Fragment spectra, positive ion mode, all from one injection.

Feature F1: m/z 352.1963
{"ms2": [[74.0598,288],[85.0283,216],[88.0750,499,"C4H10NO+"],[98.0596,200],[100.0751,330],[112.0749,348],[113.0593,201],[118.0857,709,"C5H12NO2+"],[128.1070,207],[132.1016,583,"C6H14NO2+"],[142.0857,463,"C7H12NO2+"],[156.1016,441,"C8H14NO2+"],[160.0963,261],[162.1113,414,"C7H16NO3+"],[174.1117,10000,"C8H16NO3+"],[188.1274,836,"C9H18NO3+"],[306.1037,293],[316.0868,203],[334.0965,699],[334.1370,343],[334.1856,1182,"C15H28NO7+ loss of H2O"],[335.1240,315]]}
Annotation?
The ion is C15H30NO8+. Likely class: Organooxygen compounds. Estimated probability 1.00. RT = 0.9 min

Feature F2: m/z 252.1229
{"ms2": [[111.0433,82,"C6H7O2+"],[124.0752,245,"C7H10NO+"],[178.0852,51,"C10H12NO2+ loss of C3H6O2"],[190.0845,52,"C11H12NO2+ loss of C2H6O2"],[192.0646,63,"C10H10NO3+ loss of C3H8O"],[192.1006,72,"C11H14NO2+ loss of C2H4O2"],[192.1377,62],[206.0789,131],[206.1165,111,"C12H16NO2+ loss of CH2O2"],[208.0593,60,"C10H10NO4+ loss of C3H8"],[220.0589,123],[224.0905,50,"C11H14NO4+ loss of C2H4"],[234.0385,58],[234.0759,350],[234.1113,680,"C13H16NO3+ loss of H2O"],[234.1486,69],[252.1222,10000,"C13H18NO4+ (precursor)"]]}
Which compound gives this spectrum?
Ion C13H18NO4+, likely [M+H]+ of C13H17NO4; structure open. Estimated probability 0.90. RT = 1.1 min

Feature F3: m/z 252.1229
{"ms2": [[152.0699,265],[162.0908,249],[178.0856,360],[190.0850,276],[206.0803,1539,"C11H12NO3+ loss of C2H6O"],[206.1153,327],[224.0913,242],[234.0778,1522],[234.1116,10000,"C13H16NO3+ loss of H2O"],[252.1216,8953,"C13H18NO4+ (precursor)"]]}
What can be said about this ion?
Ion C13H18NO4+, likely [M+H]+ of C13H17NO4; structure open. Estimated probability 0.91. RT = 1.9 min

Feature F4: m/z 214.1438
{"ms2": [[102.0003,79],[119.0850,286,"C9H11+ loss of C2H9NO3"],[133.1007,227,"C10H13+ loss of CH7NO3"],[136.1116,635,"C9H14N+ loss of C2H6O3"],[142.0858,290,"C7H12NO2+ loss of C4H8O"],[154.0865,65,"C8H12NO2+ loss of C3H8O"],[154.1221,611,"C9H16NO+ loss of C2H4O2"],[161.0960,72,"C11H13O+ loss of 2 H2O + NH3"],[168.1013,64,"C9H14NO2+ loss of C2H6O"],[178.1219,210,"C11H16NO+ loss of 2 H2O"],[179.1075,76],[186.0548,55],[186.0898,115],[196.0600,57],[196.0776,81],[196.0965,186],[196.1326,1603,"C11H18NO2+ loss of H2O"],[214.1427,10000,"C11H20NO3+ (precursor)"]]}
Identity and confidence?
Ion C11H20NO3+, likely [M+H]+ of C11H19NO3; structure open. Estimated probability 0.98. RT = 2.0 min

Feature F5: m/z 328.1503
{"ms2": [[83.0487,724,"C5H7O+"],[84.0804,666,"C5H10N+"],[89.0593,414,"C4H9O2+"],[153.1015,628,"C8H13N2O+"],[158.0445,362,"C6H8NO4+"],[167.0811,1450,"C8H11N2O2+"],[182.1282,689,"C9H16N3O+"],[192.0768,362],[194.1041,595],[197.0549,473,"C8H9N2O4+"],[206.0929,551],[207.1121,1161,"C11H15N2O2+"],[208.1434,751,"C11H18N3O+"],[210.0863,723,"C9H12N3O3+"],[224.1398,625],[237.0867,485,"C11H13N2O4+ loss of C3H9NO2"],[248.1412,486],[250.0829,704,"C13H14O5+•"],[250.1200,588],[251.1023,1416,"C12H15N2O4+ loss of C2H7NO2"],[255.0968,412,"C11H15N2O5+ loss of C3H7NO"],[264.0854,527,"C13H14NO5+ loss of CH8N2O"],[264.1362,603],[265.1173,425,"C13H17N2O4+ loss of CH5NO2"],[268.0926,632],[268.1292,4316],[268.1544,529],[269.1125,1954,"C12H17N2O5+ loss of C2H5NO"],[282.0947,510],[282.1343,550],[286.1387,4302,"C12H20N3O5+ loss of C2H2O"],[292.0827,597],[292.1284,1146,"C14H18N3O4+ loss of 2 H2O"],[310.0959,826],[310.1391,6899,"C14H20N3O5+ loss of H2O"],[328.1490,10000,"C14H22N3O6+ (precursor)"]]}
Which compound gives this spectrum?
Best ion formula, uncertain: C14H22N3O6+. Estimated probability 0.63. RT = 2.3 min

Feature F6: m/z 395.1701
{"ms2": [[135.0801,719,"C9H11O+"],[151.0746,1118,"C9H11O2+"],[161.0961,717,"C11H13O+"],[165.0907,588,"C10H13O2+"],[179.0698,595,"C10H11O3+"],[205.1337,1992],[217.1215,618,"C14H17O2+"],[219.1012,571,"C13H15O3+"],[229.1223,789],[231.1018,745],[241.1096,865],[243.1377,721,"C16H19O2+"],[247.1319,649,"C15H19O3+"],[257.1167,947,"C16H17O3+"],[269.1531,606,"C18H21O2+"],[271.1333,958],[277.1079,574],[285.1472,1005,"C18H21O3+"],[295.1322,789,"C19H19O3+"],[299.1265,928,"C18H19O4+ loss of C2H8O4"],[303.1585,688,"C18H23O4+ loss of C2H4O4"],[313.1430,1675,"C19H21O4+ loss of CH6O4"],[317.1367,1028,"C18H21O5+ loss of C2H6O3"],[321.1430,573],[331.1536,2312,"C19H23O5+ loss of CH2O2 + H2O"],[333.1673,693,"C19H25O5+ loss of CH2O3"],[335.1474,909,"C18H23O6+ loss of C2H4O2"],[341.1380,811,"C20H21O5+ loss of 3 H2O"],[349.1305,721],[349.1697,1656],[351.1389,766],[359.1483,2109,"C20H23O6+ loss of 2 H2O"],[359.2342,584],[377.1133,916],[377.1564,3552,"C20H25O7+ loss of H2O"],[395.1669,10000,"C20H27O8+ (precursor)"]]}
Identity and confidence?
Ion C20H27O8+, likely [M+H]+ of C20H26O8; structure open. Estimated probability 0.91. RT = 4.9 min

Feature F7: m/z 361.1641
{"ms2": [[145.1005,199,"C11H13+"],[149.0961,192,"C10H13O+"],[151.0744,196,"C9H11O2+"],[213.1264,262,"C15H17O+"],[227.1420,193,"C16H19O+"],[229.1210,301,"C15H17O2+"],[237.1270,190,"C17H17O+"],[243.1372,251,"C16H19O2+"],[251.1422,230,"C18H19O+"],[253.1579,194,"C18H21O+"],[255.1007,192,"C16H15O3+"],[255.1360,336,"C17H19O2+"],[259.1312,186,"C16H19O3+"],[269.1169,267,"C17H17O3+ loss of C3H8O3"],[269.1522,471,"C18H21O2+ loss of C2H4O4"],[271.1668,200],[273.1467,419,"C17H21O3+ loss of C3H4O3"],[279.1364,222,"C19H19O2+ loss of CH6O4"],[283.1317,388,"C18H19O3+ loss of C2H6O3"],[287.1272,229,"C17H19O4+ loss of C3H6O2"],[287.1631,299,"C18H23O3+ loss of C2H2O3"],[297.1108,301,"C18H17O4+ loss of C2H8O2"],[297.1470,943,"C19H21O3+ loss of CH2O2 + H2O"],[299.1629,259,"C19H23O3+ loss of CH2O3"],[301.1067,233,"C17H17O5+ loss of C3H8O"],[301.1425,660,"C18H21O4+ loss of C2H4O2"],[315.1223,269,"C18H19O5+ loss of C2H6O"],[315.1577,1129,"C19H23O4+ loss of CH2O2"],[317.1348,338],[317.1723,189,"C19H25O4+ loss of CO2"],[325.1408,565,"C20H21O4+ loss of 2 H2O"],[325.1776,187],[343.1165,384],[343.1528,1553,"C20H23O5+ loss of H2O"],[343.1907,363],[361.1624,10000,"C20H25O6+ (precursor)"]]}
Annotation?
Ion C20H25O6+, likely [M+H]+ of C20H24O6; structure open. Estimated probability 0.84. RT = 5.3 min

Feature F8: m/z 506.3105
{"ms2": [[110.0959,10000,"C7H12N+"],[215.1272,1256,"C11H19O4+"],[378.2619,554,"C22H36NO4+"],[488.3035,558]]}
Annotation?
Best ion formula, uncertain: C28H44NO7+. Estimated probability 0.53. RT = 5.5 min.
Candidates for C28H43NO7 [M+H]+, with the chance of each: CC(=O)OC(C)C=CC(=O)NC1CC(C)C(CC=C(C)C=CC2OC(C)(C)CC3(CO3)C2O)OC1C, p=0.13; not listed, p=0.87

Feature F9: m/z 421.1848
{"ms2": [[135.0795,421,"C9H11O+"],[137.0952,413,"C9H13O+"],[149.0948,481,"C10H13O+"],[151.0740,444,"C9H11O2+"],[161.0955,441,"C11H13O+"],[165.0899,485,"C10H13O2+"],[173.0954,428,"C12H13O+"],[245.1151,392,"C15H17O3+"],[257.1526,411,"C17H21O2+"],[267.1193,446],[297.1461,573,"C19H21O3+"],[301.1415,418,"C18H21O4+"],[311.1054,567],[311.1614,704],[315.1562,534],[325.1410,419,"C20H21O4+ loss of C2H8O4"],[325.1771,393,"C21H25O3+ loss of CH4O5"],[329.1356,490,"C19H21O5+ loss of C3H8O3"],[329.1725,759,"C20H25O4+ loss of C2H4O4"],[339.1564,897,"C21H23O4+ loss of CH6O4"],[339.1927,449],[343.1518,594,"C20H23O5+ loss of C2H6O3"],[357.1672,1281,"C21H25O5+ loss of CH2O2 + H2O"],[359.1817,687],[361.1646,619],[367.1515,509,"C22H23O5+ loss of 3 H2O"],[375.1779,1109,"C21H27O6+ loss of CH2O2"],[377.1549,481],[377.1928,1151,"C21H29O6+ loss of CO2"],[385.1622,927,"C22H25O6+ loss of 2 H2O"],[385.1992,441],[389.1538,394],[403.1332,469],[403.1725,1940,"C22H27O7+ loss of H2O"],[403.2108,457],[421.1839,10000,"C22H29O8+ (precursor)"]]}
What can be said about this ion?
Ion C22H29O8+, likely [M+H]+ of C22H28O8; structure open. Estimated probability 0.91. RT = 5.6 min

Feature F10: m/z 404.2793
{"ms2": [[136.1116,1230,"C9H14N+"],[154.1221,340,"C9H16NO+"],[176.1427,126,"C12H18N+"],[192.1747,64,"C13H22N+"],[304.2259,418,"C19H30NO2+"],[342.2093,58],[344.1524,56],[358.2040,95],[359.1824,54],[360.1831,76],[368.1860,60],[368.2575,79,"C24H34NO2+ loss of 2 H2O"],[386.1596,72],[386.2008,185],[386.2679,1494,"C24H36NO3+ loss of H2O"],[404.2781,10000,"C24H38NO4+ (precursor)"]]}
Which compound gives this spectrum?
The ion is C24H38NO4+. Estimated probability 0.99. RT = 6.7 min

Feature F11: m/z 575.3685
{"ms2": [[179.1059,118],[469.3064,104],[521.3362,135],[539.3453,975,"C32H47N2O5+ loss of 2 H2O"],[540.3514,263],[557.3561,4810,"C32H49N2O6+ loss of H2O"],[558.3595,1183],[575.3665,10000,"C32H51N2O7+ (precursor)"]]}
Identity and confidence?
Best ion formula, uncertain: C32H51N2O7+. Estimated probability 0.63. RT = 7.0 min

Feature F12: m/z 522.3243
{"ms2": [[97.1010,603],[126.0214,4109,"C2H8NO3S+"],[133.1009,789,"C10H13+"],[135.1165,867],[143.0858,637,"C11H11+"],[145.1007,2520,"C11H13+"],[147.1161,1065,"C11H15+"],[157.1005,589,"C12H13+"],[159.1160,2339,"C12H15+"],[161.1322,857,"C12H17+"],[173.1315,917,"C13H17+"],[185.1314,587,"C14H17+"],[187.1472,934,"C14H19+"],[199.1479,1254,"C15H19+"],[201.1635,558,"C15H21+"],[213.1642,804],[227.1789,1181,"C17H23+"],[241.1944,1134,"C18H25+"],[250.1096,3655,"C10H20NO4S+"],[251.1782,628,"C19H23+"],[253.1931,2744,"C19H25+"],[255.2091,671,"C19H27+"],[264.1259,665],[269.1894,1102,"C19H25O+"],[271.2051,829,"C19H27O+"],[281.2261,1490,"C21H29+"],[351.3040,812],[361.2874,840,"C27H37+"],[379.2975,8535,"C27H39O+"],[396.2195,557],[397.3094,660],[410.2323,1089],[442.1304,935],[478.3735,558],[504.3123,10000,"C29H46NO4S+ loss of H2O"],[522.3189,1196,"C29H48NO5S+ (precursor)"]]}
Identity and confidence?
Level 3: related to the [M+H-2H2O]+ ion of Taurocholic acid, CC(CCC(=O)NCCS(=O)(=O)O)C1CCC2C3C(O)CC4CC(O)CCC4(C)C3CC(O)C12C, with +C3H6 (+42.0470 Da). (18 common, 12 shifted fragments) Ion formula C29H48NO5S+. The scaffold is a hypothesis. RT = 7.4 min

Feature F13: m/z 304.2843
{"ms2": [[56.0491,131],[57.0695,157],[58.0647,212],[71.0851,347,"C5H11+"],[74.0596,806,"C3H8NO+"],[85.1007,300,"C6H13+"],[86.0595,253,"C4H8NO+"],[118.0857,317,"C5H12NO2+"],[122.0806,5879,"C4H12NO3+"],[123.0840,224],[256.2627,276,"C16H34NO+ loss of CH4O2"],[304.2836,10000,"C17H38NO3+ (precursor)"]]}
Annotation?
The ion is C17H38NO3+. Estimated probability 0.96. RT = 7.8 min

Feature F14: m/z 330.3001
{"ms2": [[64.0168,103],[64.9350,106],[72.0620,107],[81.0867,109],[85.1010,172,"C6H13+"],[87.0434,3408,"C4H7O2+"],[88.0751,757,"C4H10NO+"],[92.0373,112],[98.9843,262],[126.1570,97],[137.8807,117],[140.0429,126],[142.9732,104],[143.9317,99],[148.0961,442,"C6H14NO3+"],[180.0888,108],[244.2634,322],[270.2780,4194,"C17H36NO+ loss of C2H4O2"],[276.2326,176],[284.1727,283],[288.0448,144],[312.1282,133],[312.1649,249],[312.2054,504],[313.7699,112],[330.2999,10000,"C19H40NO3+ (precursor)"]]}
Best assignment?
The ion is C19H40NO3+. Estimated probability 0.98. RT = 8.2 min.
Candidates for C19H39NO3 [M+H]+, with the chance of each: CCCCCCCCCCCCCN(CCO)CCOC(C)=O (in silico), p=0.14; not listed, p=0.86

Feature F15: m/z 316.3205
{"ms2": [[71.0851,77,"C5H11+"],[85.1007,82,"C6H13+"],[88.0752,136],[106.0857,1021],[316.3199,10000,"C19H42NO2+ (precursor)"]]}
Which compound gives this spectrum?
The ion is C19H42NO2+. Estimated probability 1.00. RT = 8.4 min

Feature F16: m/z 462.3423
{"ms2": [[86.0959,120],[104.1064,4116,"C5H14NO+"],[105.1098,84],[132.1014,1477,"C6H14NO2+"],[178.1067,518,"C7H16NO4+"],[252.1432,119],[462.3408,10000,"C24H48NO7+ (precursor)"]]}
Annotation?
The ion is C24H48NO7+. Estimated probability 0.90. RT = 8.5 min

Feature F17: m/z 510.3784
{"ms2": [[196.1324,349,"C11H18NO2+"],[226.1429,76,"C12H20NO3+"],[474.3556,88,"C29H48NO4+ loss of 2 H2O"],[492.3663,1490,"C29H50NO5+ loss of H2O"],[493.3698,268],[510.3767,10000,"C29H52NO6+ (precursor)"]]}
What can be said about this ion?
The ion is C29H52NO6+. Estimated probability 0.99. RT = 8.7 min.
Candidates for C29H51NO6 [M+H]+, with the chance of each: CCCCCCCCCCCCCCCCCC1(C)OC(=O)C(CN2C(=O)CCC2C(=O)OC)C1O, p=0.11; CCCCCCCC(O)CCCCCCC(C(=O)O)C(O)CCC1(O)CC(CC2=CCN=C2)CC1O, p=0.07; not listed, p=0.82

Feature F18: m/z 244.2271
{"ms2": [[57.0695,362,"C4H9+"],[62.0596,10000,"C2H8NO+"],[71.0850,669,"C5H11+"],[81.0693,294,"C6H9+"],[83.0848,384,"C6H11+"],[85.1006,804,"C6H13+"],[95.0849,1340,"C7H11+"],[97.1005,244,"C7H13+"],[109.1006,1213,"C8H13+"],[123.1162,302,"C9H15+"],[165.1631,210],[183.1736,1448,"C12H23O+ loss of C2H7NO"],[226.2157,1788,"C14H28NO+ loss of H2O"],[227.1997,7397,"C14H27O2+ loss of NH3"],[228.2032,358],[244.2262,4988,"C14H30NO2+ (precursor)"]]}
What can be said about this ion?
Neutral formula C14H29NO2 ([M+H]+); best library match N-lauroylethanolamine, SMILES CCCCCCCCCCCC(=O)NCCO. In shorthand, NAE 12:0. Chain, branch and double-bond positions are not determined. Class: Organic nitrogen compounds / Organonitrogen compounds. RT = 8.7 min

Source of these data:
Source given for the study: environmental samples
Mass spectrometer: LTQ Orbitrap Elite
Preparation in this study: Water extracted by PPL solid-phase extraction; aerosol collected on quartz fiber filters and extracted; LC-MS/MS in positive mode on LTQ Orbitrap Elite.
Latitude and longitude as deposited: 32.87 N, 117.26 W
Material: seawater or river water
Method: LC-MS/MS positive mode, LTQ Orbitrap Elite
Setting: pier ocean water
Extract: PPL solid-phase extraction
Dataset: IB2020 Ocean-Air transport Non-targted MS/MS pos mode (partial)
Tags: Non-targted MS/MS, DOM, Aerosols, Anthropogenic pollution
